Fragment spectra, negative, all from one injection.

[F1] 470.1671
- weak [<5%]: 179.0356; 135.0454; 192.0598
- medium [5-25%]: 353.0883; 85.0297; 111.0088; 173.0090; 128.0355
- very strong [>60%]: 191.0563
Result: Ion formula probably C21H28NO11-. Confidence 0.82. Collision energy 27.5.
Peaks:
  m/z 353.0883 C16H17O9- loss of C5H11NO2
  m/z 191.0563 C7H11O6-
  m/z 179.0356 C9H7O4-
  m/z 173.0090 C6H5O6-
  m/z 135.0454 C8H7O2-
  m/z 128.0355 C5H6NO3-
  m/z 111.0088 C5H3O3-
  m/z 85.0297 C4H5O2-

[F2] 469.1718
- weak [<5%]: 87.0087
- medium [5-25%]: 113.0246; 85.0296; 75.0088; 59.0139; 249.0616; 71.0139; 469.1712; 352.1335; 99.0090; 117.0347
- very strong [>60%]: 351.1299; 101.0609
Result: C22H29O11-; most likely C22H30O11 as [M-H]-. No structure assigned. Class: Organooxygen compounds. Confidence 0.99. Collision energy 27.5.
Peaks:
  m/z 469.1712 C22H29O11- (precursor)
  m/z 351.1299 C14H23O10- loss of C8H6O
  m/z 249.0616 C9H13O8-
  m/z 117.0347 C8H5O-
  m/z 113.0246 C5H5O3-
  m/z 101.0609 C5H9O2-
  m/z 99.0090 C4H3O3-
  m/z 87.0087 C3H3O3-
  m/z 85.0296 C4H5O2-
  m/z 75.0088 C2H3O3-
  m/z 71.0139 C3H3O2-
  m/z 59.0139 C2H3O2-

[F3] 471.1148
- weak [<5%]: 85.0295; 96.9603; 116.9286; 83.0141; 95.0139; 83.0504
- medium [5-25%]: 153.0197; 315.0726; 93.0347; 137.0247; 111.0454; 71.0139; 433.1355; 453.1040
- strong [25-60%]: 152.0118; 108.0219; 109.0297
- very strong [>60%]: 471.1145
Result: C20H23O13-; most likely C20H24O13 as [M-H]-. No structure assigned. Confidence 0.99. Collision energy 27.5.
Peaks:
  m/z 471.1145 C20H23O13- (precursor)
  m/z 453.1040 C20H21O12- loss of H2O
  m/z 315.0726 C13H15O9- loss of C7H8O4
  m/z 153.0197 C7H5O4-
  m/z 152.0118 C7H4O4-•
  m/z 137.0247 C7H5O3-
  m/z 111.0454 C6H7O2-
  m/z 109.0297 C6H5O2-
  m/z 108.0219 C6H4O2-•
  m/z 95.0139 C5H3O2-
  m/z 93.0347 C6H5O-
  m/z 85.0295 C4H5O2-
  m/z 83.0504 C5H7O-
  m/z 83.0141 C4H3O2-
  m/z 71.0139 C3H3O2-

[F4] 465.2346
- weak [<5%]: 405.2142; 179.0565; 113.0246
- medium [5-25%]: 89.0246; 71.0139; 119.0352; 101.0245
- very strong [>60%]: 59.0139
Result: Composition C21H37O11-; not identified further. Confidence 0.99. Collision energy 27.5.
Peaks:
  m/z 405.2142 C19H33O9- loss of C2H4O2
  m/z 179.0565 C6H11O6-
  m/z 119.0352 C4H7O4-
  m/z 113.0246 C5H5O3-
  m/z 101.0245 C4H5O3-
  m/z 89.0246 C3H5O3-
  m/z 71.0139 C3H3O2-
  m/z 59.0139 C2H3O2-

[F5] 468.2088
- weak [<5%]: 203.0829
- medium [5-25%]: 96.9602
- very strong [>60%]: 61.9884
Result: No annotation. Collision energy 27.5.

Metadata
Species named by the depositors: Phyllostachys edulis
MS platform: Q Exactive
Study: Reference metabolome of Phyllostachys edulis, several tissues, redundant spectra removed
